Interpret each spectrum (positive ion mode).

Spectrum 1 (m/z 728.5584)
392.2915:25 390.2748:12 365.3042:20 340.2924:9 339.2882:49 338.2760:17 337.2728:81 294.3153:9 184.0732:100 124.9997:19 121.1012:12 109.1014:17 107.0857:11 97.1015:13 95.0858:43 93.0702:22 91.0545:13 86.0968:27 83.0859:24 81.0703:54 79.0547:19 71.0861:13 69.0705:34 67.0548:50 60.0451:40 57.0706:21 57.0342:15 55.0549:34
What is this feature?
Composition C41H79NO7P+; not identified further. Likely class: Glycerophospholipids. (p = 0.94). Elutes at 4.2 min.
Annotated peaks: 55.0549 C4H7+; 57.0342 C3H5O+; 57.0706 C4H9+; 60.0451 C2H6NO+; 67.0548 C5H7+; 69.0705 C5H9+; 71.0861 C5H11+; 79.0547 C6H7+; 81.0703 C6H9+; 83.0859 C6H11+; 86.0968 C5H12N+; 91.0545 C7H7+; 93.0702 C7H9+; 95.0858 C7H11+; 97.1015 C7H13+; 107.0857 C8H11+; 109.1014 C8H13+; 121.1012 C9H13+; 124.9997 C2H6O4P+; 184.0732 C5H15NO4P+; 294.3153 C20H40N+; 337.2728 C21H37O3+; 365.3042 C23H41O3+; 392.2915 C20H43NO4P+

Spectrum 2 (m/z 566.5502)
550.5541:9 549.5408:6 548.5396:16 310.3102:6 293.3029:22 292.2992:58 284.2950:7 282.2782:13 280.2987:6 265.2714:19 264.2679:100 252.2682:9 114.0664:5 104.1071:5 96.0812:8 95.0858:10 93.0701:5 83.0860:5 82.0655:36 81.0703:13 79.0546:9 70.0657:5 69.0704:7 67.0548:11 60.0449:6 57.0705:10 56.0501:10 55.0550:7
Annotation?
ceramide; Cer 36:1;O2; C36H71NO3; [M+H]+. Elutes at 4.6 min.
Annotated peaks: 55.0550 C4H7+; 56.0501 C3H6N+; 57.0705 C4H9+; 60.0449 C2H6NO+; 67.0548 C5H7+; 69.0704 C5H9+; 70.0657 C4H8N+; 79.0546 C6H7+; 81.0703 C6H9+; 82.0655 C5H8N+; 83.0860 C6H11+; 93.0701 C7H9+; 95.0858 C7H11+; 96.0812 C6H10N+; 252.2682 C17H34N+; 264.2679 C18H34N+; 284.2950 C18H38NO+; 292.2992 C20H38N+; 310.3102 C20H40NO+; 548.5396 C36H70NO2+ (loss of H2O)

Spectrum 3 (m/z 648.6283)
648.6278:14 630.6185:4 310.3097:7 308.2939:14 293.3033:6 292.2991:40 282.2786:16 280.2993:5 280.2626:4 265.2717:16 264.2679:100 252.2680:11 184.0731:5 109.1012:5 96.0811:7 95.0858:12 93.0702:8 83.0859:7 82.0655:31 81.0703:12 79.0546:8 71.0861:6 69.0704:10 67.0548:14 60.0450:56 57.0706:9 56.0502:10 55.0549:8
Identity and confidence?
[M+H]+ of Cer 42:2;O2, C42H81NO3 (rule-based lipid annotation). Elutes at 4.7 min.
Annotated peaks: 55.0549 C4H7+; 56.0502 C3H6N+; 57.0706 C4H9+; 60.0450 C2H6NO+; 67.0548 C5H7+; 69.0704 C5H9+; 71.0861 C5H11+; 79.0546 C6H7+; 81.0703 C6H9+; 82.0655 C5H8N+; 83.0859 C6H11+; 93.0702 C7H9+; 95.0858 C7H11+; 96.0811 C6H10N+; 109.1012 C8H13+; 252.2680 C17H34N+; 264.2679 C18H34N+; 280.2993 C19H38N+; 282.2786 C18H36NO+; 292.2991 C20H38N+; 308.2939 C20H38NO+; 310.3097 C20H40NO+; 630.6185 C42H80NO2+ (loss of H2O); 648.6278 C42H82NO3+ precursor

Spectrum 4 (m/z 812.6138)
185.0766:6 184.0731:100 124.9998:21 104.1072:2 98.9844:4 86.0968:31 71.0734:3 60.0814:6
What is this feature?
Level 3: PC 38:3 | C46H86NO8P | [M+H]+. Elutes at 4.5 min.
Annotated peaks: 60.0814 C3H10N+; 86.0968 C5H12N+; 124.9998 C2H6O4P+; 184.0731 C5H15NO4P+

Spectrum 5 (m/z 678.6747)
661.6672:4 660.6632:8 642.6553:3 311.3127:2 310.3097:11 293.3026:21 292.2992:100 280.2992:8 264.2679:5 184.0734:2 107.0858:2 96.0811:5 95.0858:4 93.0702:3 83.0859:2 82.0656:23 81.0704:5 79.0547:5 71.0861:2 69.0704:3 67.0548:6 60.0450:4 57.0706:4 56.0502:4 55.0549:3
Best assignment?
C44H88NO3+; most likely C44H87NO3 as [M+H]+. No structure assigned. (p = 0.97). Elutes at 4.7 min.
Annotated peaks: 56.0502 C3H6N+; 60.0450 C2H6NO+; 67.0548 C5H7+; 79.0547 C6H7+; 81.0704 C6H9+; 82.0656 C5H8N+; 95.0858 C7H11+; 96.0811 C6H10N+; 264.2679 C18H34N+; 280.2992 C19H38N+; 292.2992 C20H38N+; 310.3097 C20H40NO+

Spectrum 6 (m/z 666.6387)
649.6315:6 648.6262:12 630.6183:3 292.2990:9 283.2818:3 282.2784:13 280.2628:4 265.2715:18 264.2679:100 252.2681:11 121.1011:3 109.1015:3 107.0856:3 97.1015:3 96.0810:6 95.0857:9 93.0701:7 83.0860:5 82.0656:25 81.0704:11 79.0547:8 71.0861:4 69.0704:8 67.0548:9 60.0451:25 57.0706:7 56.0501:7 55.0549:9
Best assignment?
C42H84NO4+; most likely C42H83NO4 as [M+H]+. No structure assigned. (p = 0.98). Elutes at 4.6 min.
Annotated peaks: 55.0549 C4H7+; 56.0501 C3H6N+; 57.0706 C4H9+; 60.0451 C2H6NO+; 67.0548 C5H7+; 69.0704 C5H9+; 71.0861 C5H11+; 79.0547 C6H7+; 81.0704 C6H9+; 82.0656 C5H8N+; 83.0860 C6H11+; 93.0701 C7H9+; 95.0857 C7H11+; 96.0810 C6H10N+; 252.2681 C17H34N+; 264.2679 C18H34N+; 282.2784 C18H36NO+

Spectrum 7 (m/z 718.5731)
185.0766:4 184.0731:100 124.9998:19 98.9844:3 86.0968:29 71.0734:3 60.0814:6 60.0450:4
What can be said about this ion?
[M+H]+ of PC O-32:1, C40H80NO7P (rule-based lipid annotation). Elutes at 4.5 min.
Annotated peaks: 60.0450 C2H6NO+; 60.0814 C3H10N+; 86.0968 C5H12N+; 124.9998 C2H6O4P+; 184.0731 C5H15NO4P+

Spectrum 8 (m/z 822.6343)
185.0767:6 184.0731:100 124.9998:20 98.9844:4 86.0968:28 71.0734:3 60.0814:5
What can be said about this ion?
[M+H]+ of PC O-40:5, C48H88NO7P (rule-based lipid annotation). Elutes at 4.5 min.
Annotated peaks: 60.0814 C3H10N+; 86.0968 C5H12N+; 124.9998 C2H6O4P+; 184.0731 C5H15NO4P+

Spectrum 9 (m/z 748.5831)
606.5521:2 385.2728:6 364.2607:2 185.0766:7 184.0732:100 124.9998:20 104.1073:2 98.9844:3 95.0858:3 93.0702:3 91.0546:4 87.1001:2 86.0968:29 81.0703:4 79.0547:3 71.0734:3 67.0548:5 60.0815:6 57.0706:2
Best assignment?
Level 3: PC 33:0 | C41H82NO8P | [M+H]+. Elutes at 4.3 min.
Annotated peaks: 60.0815 C3H10N+; 67.0548 C5H7+; 86.0968 C5H12N+; 124.9998 C2H6O4P+; 184.0732 C5H15NO4P+

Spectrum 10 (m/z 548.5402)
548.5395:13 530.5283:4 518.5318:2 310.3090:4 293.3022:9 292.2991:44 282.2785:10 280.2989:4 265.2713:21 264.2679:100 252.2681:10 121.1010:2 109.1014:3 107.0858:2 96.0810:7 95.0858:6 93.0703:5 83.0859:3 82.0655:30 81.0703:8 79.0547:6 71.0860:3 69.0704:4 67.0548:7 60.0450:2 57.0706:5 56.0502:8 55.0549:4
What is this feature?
Fragments are those of a ceramide. Mass fits Cer 36:1;O2, C36H71NO3, as [M+H-H2O]+. Elutes at 4.7 min.
Annotated peaks: 56.0502 C3H6N+; 57.0706 C4H9+; 67.0548 C5H7+; 79.0547 C6H7+; 81.0703 C6H9+; 82.0655 C5H8N+; 93.0703 C7H9+; 95.0858 C7H11+; 96.0810 C6H10N+; 252.2681 C17H34N+; 264.2679 C18H34N+; 282.2785 C18H36NO+; 292.2991 C20H38N+; 548.5395 C36H70NO2+ precursor

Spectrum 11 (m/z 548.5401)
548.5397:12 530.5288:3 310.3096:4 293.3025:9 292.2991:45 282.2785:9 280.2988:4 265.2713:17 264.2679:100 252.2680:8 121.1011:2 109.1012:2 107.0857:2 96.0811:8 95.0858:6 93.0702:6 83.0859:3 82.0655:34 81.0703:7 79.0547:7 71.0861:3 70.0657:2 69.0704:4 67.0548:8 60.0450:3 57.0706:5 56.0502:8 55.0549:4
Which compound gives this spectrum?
Composition C36H70NO2+; not identified further. (p = 1.00). Elutes at 4.4 min.
Annotated peaks: 55.0549 C4H7+; 56.0502 C3H6N+; 57.0706 C4H9+; 67.0548 C5H7+; 69.0704 C5H9+; 79.0547 C6H7+; 81.0703 C6H9+; 82.0655 C5H8N+; 93.0702 C7H9+; 95.0858 C7H11+; 96.0811 C6H10N+; 252.2680 C17H34N+; 264.2679 C18H34N+; 282.2785 C18H36NO+; 292.2991 C20H38N+; 310.3096 C20H40NO+; 548.5397 C36H70NO2+ precursor

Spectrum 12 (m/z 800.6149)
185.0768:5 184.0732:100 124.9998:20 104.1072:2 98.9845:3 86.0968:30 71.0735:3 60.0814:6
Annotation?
Composition C45H87NO8P+; not identified further. Likely class: Glycerophospholipids. (p = 1.00). Elutes at 4.7 min.
Annotated peaks: 60.0814 C3H10N+; 86.0968 C5H12N+; 124.9998 C2H6O4P+; 184.0732 C5H15NO4P+

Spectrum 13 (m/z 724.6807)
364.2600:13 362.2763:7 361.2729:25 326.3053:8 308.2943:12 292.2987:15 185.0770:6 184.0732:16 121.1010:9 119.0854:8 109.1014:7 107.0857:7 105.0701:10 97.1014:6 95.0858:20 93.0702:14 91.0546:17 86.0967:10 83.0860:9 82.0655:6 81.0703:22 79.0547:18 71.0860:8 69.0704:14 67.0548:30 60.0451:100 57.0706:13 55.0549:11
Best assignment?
The ion is best explained as C45H90NO5+. Elutes at 4.7 min.
Annotated peaks: 55.0549 C4H7+; 57.0706 C4H9+; 67.0548 C5H7+; 69.0704 C5H9+; 71.0860 C5H11+; 79.0547 C6H7+; 81.0703 C6H9+; 83.0860 C6H11+; 91.0546 C7H7+; 93.0702 C7H9+; 95.0858 C7H11+; 97.1014 C7H13+; 105.0701 C8H9+; 107.0857 C8H11+; 109.1014 C8H13+; 119.0854 C9H11+; 121.1010 C9H13+; 184.0732 C9H12O4+•; 308.2943 C20H38NO+; 326.3053 C20H40NO2+; 361.2729 C23H37O3+

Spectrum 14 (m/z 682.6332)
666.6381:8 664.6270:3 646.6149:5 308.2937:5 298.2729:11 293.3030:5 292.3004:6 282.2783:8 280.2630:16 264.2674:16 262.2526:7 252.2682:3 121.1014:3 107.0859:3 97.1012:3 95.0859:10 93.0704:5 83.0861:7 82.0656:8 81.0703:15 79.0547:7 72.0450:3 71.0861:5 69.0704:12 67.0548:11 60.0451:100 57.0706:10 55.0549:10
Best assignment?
C42H84NO5+; most likely C42H83NO5 as [M+H]+. No structure assigned. (p = 0.97). Elutes at 4.7 min.
Annotated peaks: 55.0549 C4H7+; 57.0706 C4H9+; 60.0451 C2H6NO+; 67.0548 C5H7+; 69.0704 C5H9+; 71.0861 C5H11+; 79.0547 C6H7+; 81.0703 C6H9+; 82.0656 C5H8N+; 83.0861 C6H11+; 93.0704 C7H9+; 95.0859 C7H11+; 262.2526 C18H32N+; 280.2630 C18H34NO+; 292.3004 C20H38N+; 646.6149 C42H80NO3+ (loss of 2 H2O)

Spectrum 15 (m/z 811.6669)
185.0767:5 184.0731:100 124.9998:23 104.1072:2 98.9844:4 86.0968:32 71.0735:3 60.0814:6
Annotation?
SM 42:3;O2, C47H91N2O6P, [M+H]+; sphingomyelin by its class-specific fragments. Sum composition; the individual chains are not resolved. Elutes at 4.6 min.
Annotated peaks: 60.0814 C3H10N+; 86.0968 C5H12N+; 124.9998 C2H6O4P+; 184.0731 C5H15NO4P+

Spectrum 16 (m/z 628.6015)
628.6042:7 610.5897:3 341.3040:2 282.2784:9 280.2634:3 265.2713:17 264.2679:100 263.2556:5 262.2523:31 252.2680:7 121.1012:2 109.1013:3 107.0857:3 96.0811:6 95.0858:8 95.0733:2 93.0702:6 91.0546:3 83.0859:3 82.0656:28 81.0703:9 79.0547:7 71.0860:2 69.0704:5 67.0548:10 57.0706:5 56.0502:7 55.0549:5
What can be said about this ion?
Level 3: Cer 42:3;O2 | C42H79NO3 | [M+H-H2O]+. Elutes at 4.8 min.
Annotated peaks: 55.0549 C4H7+; 56.0502 C3H6N+; 57.0706 C4H9+; 67.0548 C5H7+; 69.0704 C5H9+; 79.0547 C6H7+; 81.0703 C6H9+; 82.0656 C5H8N+; 93.0702 C7H9+; 95.0858 C7H11+; 96.0811 C6H10N+; 252.2680 C17H34N+; 262.2523 C18H32N+; 264.2679 C18H34N+; 282.2784 C18H36NO+; 628.6042 C42H78NO2+ precursor

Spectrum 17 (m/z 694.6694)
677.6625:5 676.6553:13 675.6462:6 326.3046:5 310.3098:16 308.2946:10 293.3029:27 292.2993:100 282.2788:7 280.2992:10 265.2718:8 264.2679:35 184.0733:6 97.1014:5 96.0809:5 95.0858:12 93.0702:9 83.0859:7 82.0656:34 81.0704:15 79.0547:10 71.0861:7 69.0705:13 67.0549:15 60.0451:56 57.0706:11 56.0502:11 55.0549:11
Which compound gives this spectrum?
C44H88NO4+; most likely C44H87NO4 as [M+H]+. No structure assigned. Likely class: Sphingolipids. (p = 0.93). Elutes at 4.7 min.
Annotated peaks: 55.0549 C4H7+; 56.0502 C3H6N+; 57.0706 C4H9+; 60.0451 C2H6NO+; 67.0549 C5H7+; 69.0705 C5H9+; 71.0861 C5H11+; 79.0547 C6H7+; 81.0704 C6H9+; 82.0656 C5H8N+; 83.0859 C6H11+; 93.0702 C7H9+; 95.0858 C7H11+; 96.0809 C6H10N+; 97.1014 C7H13+; 264.2679 C18H34N+; 280.2992 C19H38N+; 282.2788 C18H36NO+; 292.2993 C20H38N+; 308.2946 C20H38NO+; 310.3098 C20H40NO+; 326.3046 C20H40NO2+

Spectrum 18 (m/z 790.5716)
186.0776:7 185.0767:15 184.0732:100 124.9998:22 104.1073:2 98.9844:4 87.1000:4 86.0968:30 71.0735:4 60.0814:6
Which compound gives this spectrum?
ether phosphatidylcholine; PC O-38:7; C46H80NO7P; [M+H]+. Elutes at 4.4 min.
Annotated peaks: 60.0814 C3H10N+; 86.0968 C5H12N+; 124.9998 C2H6O4P+; 184.0732 C5H15NO4P+

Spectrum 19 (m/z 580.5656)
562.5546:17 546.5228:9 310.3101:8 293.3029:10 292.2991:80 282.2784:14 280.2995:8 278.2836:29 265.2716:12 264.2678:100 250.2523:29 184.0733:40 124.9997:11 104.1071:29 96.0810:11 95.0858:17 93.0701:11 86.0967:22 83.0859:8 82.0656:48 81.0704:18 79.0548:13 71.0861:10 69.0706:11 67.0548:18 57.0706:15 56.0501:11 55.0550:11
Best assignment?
Lipid: Cer 37:1;O2 (C37H73NO3, [M+H]+). Elutes at 4.5 min.
Annotated peaks: 55.0550 C4H7+; 56.0501 C3H6N+; 57.0706 C4H9+; 67.0548 C5H7+; 69.0706 C5H9+; 71.0861 C5H11+; 79.0548 C6H7+; 81.0704 C6H9+; 82.0656 C5H8N+; 83.0859 C6H11+; 93.0701 C7H9+; 95.0858 C7H11+; 96.0810 C6H10N+; 250.2523 C17H32N+; 278.2836 C19H36N+; 280.2995 C19H38N+; 282.2784 C18H36NO+; 292.2991 C20H38N+; 310.3101 C20H40NO+; 562.5546 C37H72NO2+ (loss of H2O)

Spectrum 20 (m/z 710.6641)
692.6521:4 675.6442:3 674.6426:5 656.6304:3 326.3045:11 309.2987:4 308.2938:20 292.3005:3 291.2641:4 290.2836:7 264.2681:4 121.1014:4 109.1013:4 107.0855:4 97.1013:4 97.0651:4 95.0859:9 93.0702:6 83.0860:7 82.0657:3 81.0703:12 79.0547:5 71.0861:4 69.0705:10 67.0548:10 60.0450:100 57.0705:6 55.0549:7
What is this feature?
C44H88NO5+; most likely C44H87NO5 as [M+H]+. No structure assigned. (p = 0.96). Elutes at 4.4 min.
Annotated peaks: 55.0549 C4H7+; 57.0705 C4H9+; 60.0450 C2H6NO+; 67.0548 C5H7+; 69.0705 C5H9+; 79.0547 C6H7+; 81.0703 C6H9+; 83.0860 C6H11+; 93.0702 C7H9+; 95.0859 C7H11+; 97.0651 C6H9O+; 107.0855 C8H11+; 109.1013 C8H13+; 121.1014 C9H13+; 290.2836 C20H36N+; 326.3045 C20H40NO2+

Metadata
Source: Mus musculus
Mass spectrometer: Q Exactive Plus
Preparation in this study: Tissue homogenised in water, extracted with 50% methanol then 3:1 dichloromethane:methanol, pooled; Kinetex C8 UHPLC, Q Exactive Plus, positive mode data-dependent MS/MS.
Time: 17 days after infection
Material: oesophagus
Treatment: infected, vehicle (water)
Health: acute Chagas disease
Strain: C3H/HeJ
Method: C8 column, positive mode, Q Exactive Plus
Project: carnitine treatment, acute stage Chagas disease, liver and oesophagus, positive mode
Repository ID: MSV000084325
